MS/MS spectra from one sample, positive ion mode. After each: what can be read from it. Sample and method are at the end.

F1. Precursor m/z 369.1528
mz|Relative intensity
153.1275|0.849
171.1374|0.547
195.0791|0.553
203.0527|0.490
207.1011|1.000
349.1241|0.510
Unassigned. Retention 187 s.

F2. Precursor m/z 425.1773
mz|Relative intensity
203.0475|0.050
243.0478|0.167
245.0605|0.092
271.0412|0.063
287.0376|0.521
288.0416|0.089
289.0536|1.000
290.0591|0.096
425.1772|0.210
Ion C19H30NaO9+, likely [M+Na]+ of C19H30O9; structure open. (p = 0.97). Retention 298 s.
Possible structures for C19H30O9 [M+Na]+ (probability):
  C=CC(C)(CCC=C(C)C)OC1OC(COC(=O)CC(=O)O)C(O)C(O)C1O (0.49)
  CC(C)=CCCC(C)=CCOC1OC(COC(=O)CC(=O)O)C(O)C(O)C1O (0.18)
  something else (0.33)
Peaks:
  425.1772: precursor
  289.0536: C9H14NaO9+
  287.0376: C9H12NaO9+
  243.0478: C8H12NaO7+

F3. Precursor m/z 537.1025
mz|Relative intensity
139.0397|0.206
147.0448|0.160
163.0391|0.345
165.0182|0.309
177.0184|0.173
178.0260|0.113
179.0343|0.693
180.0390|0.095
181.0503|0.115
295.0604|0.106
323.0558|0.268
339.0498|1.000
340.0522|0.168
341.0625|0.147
Ion C27H21O12+, likely [M+H]+ of C27H20O12; structure open. (p = 0.97). Retention 277 s.
Possible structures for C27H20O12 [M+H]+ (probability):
  Sagecoumarin, O=C(C=Cc1ccc(Oc2cc3cc(O)c(O)cc3oc2=O)c(O)c1)OC(Cc1ccc(O)c(O)c1)C(=O)O (0.24)
  something else (0.76)
Peaks:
  339.0498: C18H11O7+
  323.0558: C18H11O6+
  295.0604: C17H11O5+
  181.0503: C9H9O4+
  179.0343: C9H7O4+
  178.0260: C9H6O4+•
  177.0184: C9H5O4+
  165.0182: C8H5O4+
  163.0391: C9H7O3+
  147.0448: C9H7O2+
  139.0397: C7H7O3+

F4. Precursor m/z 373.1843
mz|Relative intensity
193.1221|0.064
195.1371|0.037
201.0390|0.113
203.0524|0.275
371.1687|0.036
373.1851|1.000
Ion C16H30NaO8+, likely [M+Na]+ of C16H30O8; structure open. Likely class: Fatty Acyls. (p = 0.99). Retention 165 s.
Peaks:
  373.1851: precursor
  203.0524: C6H12NaO6+
  201.0390: C8H9O6+
  195.1371: C12H19O2+
  193.1221: C12H17O2+

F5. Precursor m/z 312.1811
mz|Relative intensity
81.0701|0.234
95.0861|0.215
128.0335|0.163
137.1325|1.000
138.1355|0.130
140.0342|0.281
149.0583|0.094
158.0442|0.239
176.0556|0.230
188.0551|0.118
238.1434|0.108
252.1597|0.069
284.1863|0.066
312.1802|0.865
Ion C16H26NO5+, likely [M+H]+ of C16H25NO5; structure open. (p = 0.75). Retention 244 s.
Peaks:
  312.1802: precursor
  284.1863: C15H26NO4+ (CO lost)
  252.1597: C14H22NO3+ (C2H4O2 lost)
  238.1434: C13H20NO3+ (C3H6O2 lost)
  188.0551: C7H10NO5+
  176.0556: C6H10NO5+
  158.0442: C6H8NO4+
  140.0342: C6H6NO3+
  137.1325: C10H17+
  128.0335: C5H6NO3+
  95.0861: C7H11+
  81.0701: C6H9+

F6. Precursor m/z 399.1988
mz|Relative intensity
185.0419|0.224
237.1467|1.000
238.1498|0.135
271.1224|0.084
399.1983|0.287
Ion C18H32NaO8+, likely [M+Na]+ of C18H32O8; structure open. Likely class: Fatty Acyls. (p = 0.99). Retention 272 s.
Peaks:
  399.1983: precursor
  237.1467: C12H22NaO3+
  185.0419: C6H10NaO5+

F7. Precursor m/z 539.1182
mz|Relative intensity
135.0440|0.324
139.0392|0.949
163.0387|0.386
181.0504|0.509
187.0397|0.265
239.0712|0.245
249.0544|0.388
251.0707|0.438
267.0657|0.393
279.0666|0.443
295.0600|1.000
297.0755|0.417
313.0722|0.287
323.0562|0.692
Ion C27H23O12+, likely [M+H]+ of C27H22O12; structure open. (p = 0.99). Retention 214 s.
Peaks:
  297.0755: C17H13O5+
  295.0600: C17H11O5+
  267.0657: C16H11O4+
  251.0707: C16H11O3+
  249.0544: C16H9O3+
  187.0397: C11H7O3+
  181.0504: C9H9O4+
  163.0387: C9H7O3+
  139.0392: C7H7O3+
  135.0440: C8H7O2+

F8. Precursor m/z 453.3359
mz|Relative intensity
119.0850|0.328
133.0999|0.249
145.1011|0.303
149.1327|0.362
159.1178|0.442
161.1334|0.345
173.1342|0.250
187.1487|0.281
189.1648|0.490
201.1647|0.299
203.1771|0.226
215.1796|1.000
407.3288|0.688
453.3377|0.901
Ion formula C30H45O3+; adduct and structure open. Likely class: Prenol lipids. (p = 1.00). Retention 280 s.
Peaks:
  453.3377: precursor
  215.1796: C16H23+
  187.1487: C14H19+
  161.1334: C12H17+
  159.1178: C12H15+
  149.1327: C11H17+
  145.1011: C11H13+
  119.0850: C9H11+

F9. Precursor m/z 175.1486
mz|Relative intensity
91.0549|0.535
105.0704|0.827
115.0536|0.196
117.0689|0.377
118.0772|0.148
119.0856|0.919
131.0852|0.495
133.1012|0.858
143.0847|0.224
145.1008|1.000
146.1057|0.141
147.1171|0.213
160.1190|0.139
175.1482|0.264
Ion formula C13H19+; adduct and structure open. (p = 0.99). Retention 245 s.
Peaks:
  175.1482: precursor
  147.1171: C11H15+ (C2H4 lost)
  145.1008: C11H13+ (C2H6 lost)
  133.1012: C10H13+ (C3H6 lost)
  131.0852: C10H11+ (C3H8 lost)
  119.0856: C9H11+ (C4H8 lost)
  118.0772: C9H10+•
  117.0689: C9H9+ (C4H10 lost)
  105.0704: C8H9+ (C5H10 lost)
  91.0549: C7H7+ (C6H12 lost)

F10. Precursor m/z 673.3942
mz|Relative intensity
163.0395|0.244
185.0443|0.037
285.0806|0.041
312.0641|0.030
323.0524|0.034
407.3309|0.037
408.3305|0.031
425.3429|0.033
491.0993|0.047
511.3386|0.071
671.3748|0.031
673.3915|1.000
No annotation. Retention 308 s.

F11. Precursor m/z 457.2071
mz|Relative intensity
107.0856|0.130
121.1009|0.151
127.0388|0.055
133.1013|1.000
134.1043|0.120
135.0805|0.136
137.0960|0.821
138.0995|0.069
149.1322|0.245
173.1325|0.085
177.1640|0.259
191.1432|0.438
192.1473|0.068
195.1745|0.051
Ion C22H33O10+, likely [M+H]+ of C22H32O10; structure open. Likely class: Fatty Acyls. (p = 0.95). Retention 253 s.
Possible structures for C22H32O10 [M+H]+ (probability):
  CC1=CC(=O)CC(C)(C)C1C=CC(C)OC1OC(COC(=O)CC(=O)O)C(O)C(O)C1O (in silico) (0.21)
  something else (0.79)
Peaks:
  195.1745: C13H23O+
  191.1432: C13H19O+
  177.1640: C13H21+
  173.1325: C13H17+
  149.1322: C11H17+
  137.0960: C9H13O+
  135.0805: C9H11O+
  133.1013: C10H13+
  127.0388: C6H7O3+
  121.1009: C9H13+
  107.0856: C8H11+

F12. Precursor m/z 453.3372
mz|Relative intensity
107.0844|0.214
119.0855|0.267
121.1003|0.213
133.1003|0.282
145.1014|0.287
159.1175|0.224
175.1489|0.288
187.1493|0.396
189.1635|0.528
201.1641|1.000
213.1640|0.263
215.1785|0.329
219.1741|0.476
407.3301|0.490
Ion formula C30H45O3+; adduct and structure open. Likely class: Prenol lipids. (p = 1.00). Retention 366 s.
Peaks:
  407.3301: C29H43O+ (CH2O2 lost)
  219.1741: C15H23O+
  215.1785: C16H23+
  213.1640: C16H21+
  201.1641: C15H21+
  189.1635: C14H21+
  175.1489: C13H19+
  159.1175: C12H15+
  145.1014: C11H13+
  133.1003: C10H13+
  121.1003: C9H13+
  119.0855: C9H11+

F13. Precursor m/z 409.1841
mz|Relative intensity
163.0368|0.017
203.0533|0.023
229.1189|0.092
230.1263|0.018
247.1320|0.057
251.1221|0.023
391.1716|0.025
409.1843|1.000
Ion C19H30NaO8+, likely [M+Na]+ of C19H30O8; structure open. Likely class: Prenol lipids. (p = 0.96). Retention 206 s.
Possible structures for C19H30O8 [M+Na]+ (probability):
  CC(=O)C=C(O)C1=C(C)CC(OC2OC(CO)C(O)C(O)C2O)CC1(C)C (0.13)
  CC(=O)CCC1=C(C)C(=O)C(OC2OC(CO)C(O)C(O)C2O)CC1(C)C (0.08)
  Citroside A, CC(=O)C=C=C1C(C)(C)CC(O)CC1(C)OC1OC(CO)C(O)C(O)C1O (0.05)
  something else (0.74)
Peaks:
  409.1843: precursor
  391.1716: C19H28NaO7+ (H2O lost)
  247.1320: C15H19O3+
  229.1189: C13H18NaO2+
  203.0533: C6H12NaO6+
  163.0368: C7H8NaO3+

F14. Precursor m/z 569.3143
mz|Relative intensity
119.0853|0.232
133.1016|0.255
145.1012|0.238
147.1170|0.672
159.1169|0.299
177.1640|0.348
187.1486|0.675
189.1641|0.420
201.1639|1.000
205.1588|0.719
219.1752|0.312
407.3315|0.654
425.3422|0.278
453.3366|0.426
Ion C30H49O8S+, likely [M+H]+ of C30H48O8S; structure open. (p = 0.95). Retention 286 s.
Peaks:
  425.3422: C29H45O2+
  407.3315: C29H43O+
  219.1752: C15H23O+
  205.1588: C14H21O+
  201.1639: C15H21+
  189.1641: C14H21+
  187.1486: C14H19+
  177.1640: C13H21+
  159.1169: C12H15+
  147.1170: C11H15+
  145.1012: C11H13+
  133.1016: C10H13+
  119.0853: C9H11+

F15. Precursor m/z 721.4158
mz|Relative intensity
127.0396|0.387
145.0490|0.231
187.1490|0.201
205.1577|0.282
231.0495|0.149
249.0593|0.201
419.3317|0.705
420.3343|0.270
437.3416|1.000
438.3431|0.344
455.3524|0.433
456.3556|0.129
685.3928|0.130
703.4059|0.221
Ion C39H61O12+, likely [M+H]+ of C39H60O12; structure open. (p = 0.92). Retention 338 s.
Possible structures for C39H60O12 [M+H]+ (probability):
  CC1(C)CCC23COC4(C=CC5C6(C)CCC(OC7OC(COC(=O)CC(=O)O)C(O)C(O)C7O)C(C)(CO)C6CCC5(C)C4(C)CC2O)C3C1 (in silico) (0.14)
  something else (0.86)
Peaks:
  703.4059: C39H59O11+ (H2O lost)
  685.3928: C39H57O10+ (2 H2O lost)
  455.3524: C30H47O3+
  437.3416: C30H45O2+
  419.3317: C30H43O+
  231.0495: C9H11O7+
  205.1577: C14H21O+
  187.1490: C14H19+
  145.0490: C6H9O4+
  127.0396: C6H7O3+

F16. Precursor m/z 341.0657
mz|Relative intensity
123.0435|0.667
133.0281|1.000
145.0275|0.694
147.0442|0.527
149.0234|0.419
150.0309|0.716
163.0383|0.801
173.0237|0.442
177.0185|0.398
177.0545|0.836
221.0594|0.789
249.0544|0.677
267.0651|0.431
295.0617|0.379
Ion C18H13O7+, likely [M+H]+ of C18H12O7; structure open. (p = 0.94). Retention 266 s.
Possible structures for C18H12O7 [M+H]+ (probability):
  O=C1OC(=Cc2ccc(O)c(O)c2)C(O)=C(c2ccc(O)cc2)C1=O (0.41)
  O=C(O)C=Cc1ccc2c(c1)OC(=Cc1ccc(O)c(O)c1)C(=O)O2 (in silico) (0.03)
  something else (0.56)
Peaks:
  267.0651: C16H11O4+ (C2H2O3 lost)
  249.0544: C16H9O3+ (C2H4O4 lost)
  221.0594: C15H9O2+
  177.0545: C10H9O3+
  177.0185: C9H5O4+
  163.0383: C9H7O3+
  150.0309: C8H6O3+•
  149.0234: C8H5O3+
  147.0442: C9H7O2+
  145.0275: C9H5O2+
  133.0281: C8H5O2+
  123.0435: C7H7O2+

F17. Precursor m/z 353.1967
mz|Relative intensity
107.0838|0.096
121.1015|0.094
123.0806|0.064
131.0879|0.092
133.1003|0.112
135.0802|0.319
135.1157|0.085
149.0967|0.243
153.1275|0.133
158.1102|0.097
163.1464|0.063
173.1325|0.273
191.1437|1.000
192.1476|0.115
Ion formula C19H29O6+; adduct and structure open. (p = 0.99). Retention 175 s.
Peaks:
  191.1437: C13H19O+
  173.1325: C13H17+
  153.1275: C10H17O+
  149.0967: C10H13O+
  135.0802: C9H11O+
  133.1003: C10H13+
  123.0806: C8H11O+
  121.1015: C9H13+

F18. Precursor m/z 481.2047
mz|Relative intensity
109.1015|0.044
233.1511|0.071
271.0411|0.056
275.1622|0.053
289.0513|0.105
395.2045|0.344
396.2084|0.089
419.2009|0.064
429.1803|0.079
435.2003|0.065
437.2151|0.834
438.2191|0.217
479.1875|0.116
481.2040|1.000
Ion C22H34NaO10+, likely [M+Na]+ of C22H34O10; structure open. (p = 0.93). Retention 258 s.
Peaks:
  481.2040: precursor
  437.2151: C21H34NaO8+ (CO2 lost)
  435.2003: C21H32NaO8+ (CH2O2 lost)
  395.2045: C19H32NaO7+ (C3H2O3 lost)
  275.1622: C15H24NaO3+
  233.1511: C13H22NaO2+
  109.1015: C8H13+

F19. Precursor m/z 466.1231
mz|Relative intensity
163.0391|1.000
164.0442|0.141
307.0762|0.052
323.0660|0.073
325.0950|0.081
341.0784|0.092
Unknown. Retention 136 s.

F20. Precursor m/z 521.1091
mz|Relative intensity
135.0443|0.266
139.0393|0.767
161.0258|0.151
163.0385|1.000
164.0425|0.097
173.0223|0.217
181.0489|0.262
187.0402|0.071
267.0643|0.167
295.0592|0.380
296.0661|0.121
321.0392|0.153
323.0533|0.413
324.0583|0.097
Ion C27H21O11+, likely [M+H]+ of C27H20O11; structure open. (p = 0.98). Retention 290 s.
Peaks:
  295.0592: C17H11O5+
  267.0643: C16H11O4+
  181.0489: C9H9O4+
  163.0385: C9H7O3+
  139.0393: C7H7O3+
  135.0443: C8H7O2+

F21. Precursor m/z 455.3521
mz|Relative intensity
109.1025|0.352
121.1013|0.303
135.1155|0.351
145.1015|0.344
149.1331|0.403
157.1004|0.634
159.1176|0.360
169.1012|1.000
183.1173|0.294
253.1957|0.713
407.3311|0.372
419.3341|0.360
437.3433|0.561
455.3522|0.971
Ion formula C30H47O3+; adduct and structure open. (p = 0.99). Retention 325 s.
Peaks:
  455.3522: precursor
  407.3311: C29H43O+ (CH4O2 lost)
  253.1957: C19H25+
  183.1173: C14H15+
  169.1012: C13H13+
  159.1176: C12H15+
  157.1004: C12H13+
  149.1331: C11H17+
  145.1015: C11H13+
  121.1013: C9H13+

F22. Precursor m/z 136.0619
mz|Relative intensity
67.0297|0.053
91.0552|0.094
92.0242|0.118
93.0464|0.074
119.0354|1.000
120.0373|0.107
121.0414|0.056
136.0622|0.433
Ion formula C5H6N5+; adduct and structure open. (p = 1.00). Retention 20 s.
Peaks:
  136.0622: precursor
  119.0354: C5H3N4+ (NH3 lost)
  92.0242: C4H2N3+ (CH4N2 lost)
  67.0297: C3H3N2+ (C2H3N3 lost)

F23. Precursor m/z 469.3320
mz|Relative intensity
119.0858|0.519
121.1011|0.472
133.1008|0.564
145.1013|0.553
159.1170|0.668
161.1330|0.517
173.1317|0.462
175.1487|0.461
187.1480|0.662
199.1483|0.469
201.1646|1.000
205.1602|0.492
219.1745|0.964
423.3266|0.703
Ion formula C30H45O4+; adduct and structure open. Likely class: Prenol lipids. (p = 1.00). Retention 242 s.
Peaks:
  423.3266: C29H43O2+ (CH2O2 lost)
  219.1745: C15H23O+
  201.1646: C15H21+
  199.1483: C15H19+
  187.1480: C14H19+
  175.1487: C13H19+
  173.1317: C13H17+
  161.1330: C12H17+
  159.1170: C12H15+
  145.1013: C11H13+
  133.1008: C10H13+
  121.1011: C9H13+
  119.0858: C9H11+

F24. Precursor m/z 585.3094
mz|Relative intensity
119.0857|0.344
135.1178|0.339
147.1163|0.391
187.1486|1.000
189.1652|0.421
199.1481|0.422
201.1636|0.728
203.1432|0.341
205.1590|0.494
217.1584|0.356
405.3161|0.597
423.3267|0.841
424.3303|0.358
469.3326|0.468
Ion C30H49O9S+, likely [M+H]+ of C30H48O9S; structure open. (p = 0.92). Retention 251 s.
Peaks:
  423.3267: C29H43O2+
  405.3161: C29H41O+
  217.1584: C15H21O+
  205.1590: C14H21O+
  203.1432: C14H19O+
  201.1636: C15H21+
  199.1481: C15H19+
  187.1486: C14H19+
  147.1163: C11H15+
  135.1178: C10H15+
  119.0857: C9H11+

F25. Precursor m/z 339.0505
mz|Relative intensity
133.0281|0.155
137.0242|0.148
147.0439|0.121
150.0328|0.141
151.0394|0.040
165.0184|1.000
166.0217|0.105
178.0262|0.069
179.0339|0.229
Ion C18H11O7+, likely [M+H]+ of C18H10O7; structure open. Likely class: Coumarins and derivatives. (p = 0.98). Retention 279 s.
Possible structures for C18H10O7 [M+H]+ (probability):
  edgeworthin, O=c1ccc2ccc(Oc3cc4cc(O)c(O)cc4oc3=O)cc2o1 (0.45)
  something else (0.55)
Peaks:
  165.0184: C8H5O4+
  137.0242: C7H5O3+
  133.0281: C8H5O2+

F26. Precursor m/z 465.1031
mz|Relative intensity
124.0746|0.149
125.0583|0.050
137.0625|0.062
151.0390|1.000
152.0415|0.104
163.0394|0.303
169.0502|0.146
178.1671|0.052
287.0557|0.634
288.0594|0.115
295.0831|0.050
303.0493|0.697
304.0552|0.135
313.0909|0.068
Ion formula C21H21O12+; adduct and structure open. Likely class: Flavonoids. (p = 0.99). Retention 231 s.
Peaks:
  313.0909: C14H17O8+
  303.0493: C15H11O7+
  287.0557: C15H11O6+
  169.0502: C8H9O4+
  163.0394: C9H7O3+
  151.0390: C8H7O3+

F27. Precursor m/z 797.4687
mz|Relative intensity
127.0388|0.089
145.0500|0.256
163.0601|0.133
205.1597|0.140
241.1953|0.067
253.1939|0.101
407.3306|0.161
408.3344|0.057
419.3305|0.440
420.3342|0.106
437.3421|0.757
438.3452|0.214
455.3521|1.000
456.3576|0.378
Ion C42H69O14+, likely [M+H]+ of C42H68O14; structure open. Likely class: Prenol lipids. (p = 0.95). Retention 312 s.
Peaks:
  455.3521: C30H47O3+
  437.3421: C30H45O2+
  419.3305: C30H43O+
  407.3306: C29H43O+
  241.1953: C18H25+
  163.0601: C6H11O5+
  145.0500: C6H9O4+
  127.0388: C6H7O3+

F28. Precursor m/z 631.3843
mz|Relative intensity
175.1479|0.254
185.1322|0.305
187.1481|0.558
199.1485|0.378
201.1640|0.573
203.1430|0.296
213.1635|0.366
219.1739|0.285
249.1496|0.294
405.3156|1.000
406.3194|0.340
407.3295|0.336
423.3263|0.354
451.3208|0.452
Ion formula C36H55O9+; adduct and structure open. (p = 0.97). Retention 265 s.
Peaks:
  451.3208: C30H43O3+
  423.3263: C29H43O2+
  407.3295: C29H43O+
  405.3156: C29H41O+
  219.1739: C15H23O+
  213.1635: C16H21+
  203.1430: C14H19O+
  201.1640: C15H21+
  199.1485: C15H19+
  187.1481: C14H19+
  185.1322: C14H17+
  175.1479: C13H19+

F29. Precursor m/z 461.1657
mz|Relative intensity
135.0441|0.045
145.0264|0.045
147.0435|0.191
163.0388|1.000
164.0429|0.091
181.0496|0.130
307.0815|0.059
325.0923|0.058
Ion C20H29O12+, likely [M+H]+ of C20H28O12; structure open. Likely class: Fatty Acyls. (p = 0.99). Retention 172 s.
Possible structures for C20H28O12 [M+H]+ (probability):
  CC(O)(CO)C(O)COC1OC(COC(=O)C=Cc2ccc(O)c(O)c2)C(O)C(O)C1O (0.11)
  CC(O)(COC1OC(COC(=O)C=Cc2ccc(O)c(O)c2)C(O)C(O)C1O)C(O)CO (in silico) (0.04)
  something else (0.85)
Peaks:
  325.0923: C15H17O8+
  181.0496: C9H9O4+
  163.0388: C9H7O3+
  147.0435: C9H7O2+
  135.0441: C8H7O2+

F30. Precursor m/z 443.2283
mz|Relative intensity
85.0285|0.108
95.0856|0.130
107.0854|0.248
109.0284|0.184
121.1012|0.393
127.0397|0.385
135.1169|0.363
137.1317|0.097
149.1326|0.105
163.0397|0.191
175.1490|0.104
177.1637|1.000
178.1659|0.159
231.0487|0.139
Ion formula C22H35O9+; adduct and structure open. (p = 0.99). Retention 252 s.
Peaks:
  177.1637: C13H21+
  175.1490: C13H19+
  163.0397: C9H7O3+
  149.1326: C11H17+
  137.1317: C10H17+
  135.1169: C10H15+
  127.0397: C6H7O3+
  121.1012: C9H13+
  109.0284: C6H5O2+
  107.0854: C8H11+
  95.0856: C7H11+
  85.0285: C4H5O2+

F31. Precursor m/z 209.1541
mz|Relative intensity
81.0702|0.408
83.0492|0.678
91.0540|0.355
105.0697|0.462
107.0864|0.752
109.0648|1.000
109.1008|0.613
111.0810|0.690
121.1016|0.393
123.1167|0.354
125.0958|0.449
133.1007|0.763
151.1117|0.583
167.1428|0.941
Ion formula C13H21O2+; adduct and structure open. (p = 1.00). Retention 198 s.
Peaks:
  167.1428: C11H19O+ (C2H2O lost)
  151.1117: C10H15O+ (C3H6O lost)
  133.1007: C10H13+ (C3H8O2 lost)
  125.0958: C8H13O+ (C5H8O lost)
  123.1167: C9H15+ (C4H6O2 lost)
  121.1016: C9H13+ (C4H8O2 lost)
  111.0810: C7H11O+ (C6H10O lost)
  109.1008: C8H13+
  109.0648: C7H9O+
  107.0864: C8H11+
  105.0697: C8H9+
  91.0540: C7H7+
  83.0492: C5H7O+
  81.0702: C6H9+

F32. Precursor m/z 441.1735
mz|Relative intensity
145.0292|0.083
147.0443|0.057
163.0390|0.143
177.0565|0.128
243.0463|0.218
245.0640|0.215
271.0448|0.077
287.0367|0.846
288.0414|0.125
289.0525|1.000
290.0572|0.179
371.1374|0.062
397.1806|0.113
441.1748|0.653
Ion C19H30NaO10+, likely [M+Na]+ of C19H30O10; structure open. (p = 0.96). Retention 232 s.
Peaks:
  289.0525: C9H14NaO9+
  287.0367: C9H12NaO9+
  271.0448: C11H11O8+
  245.0640: C8H14NaO7+
  163.0390: C9H7O3+
  147.0443: C9H7O2+
  145.0292: C9H5O2+

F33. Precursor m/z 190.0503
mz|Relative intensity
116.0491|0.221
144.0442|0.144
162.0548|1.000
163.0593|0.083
Neutral formula C10H7NO3 ([M+H]+); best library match Kynurenic acid, SMILES O=C(O)c1cc(=O)c2ccccc2[nH]1. Alternative with the same formula: 1-oxo-1,2-dihydroisoquinoline-3-carboxylic acid (O=C(O)c1cc2ccccc2c(=O)[nH]1). Class: Quinolines and derivatives. Retention 82 s.
Peaks:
  162.0548: C9H8NO2+ (CO lost)
  144.0442: C9H6NO+ (CH2O2 lost)
  116.0491: C8H6N+ (C2H2O3 lost)

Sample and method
Source given for the study: food metagenome
Instrument: maXis
This injection: material: lemon balm; method: dilution 1x
Data set: GFOP - subsets - Qemistree
Keywords: food, global foodomics
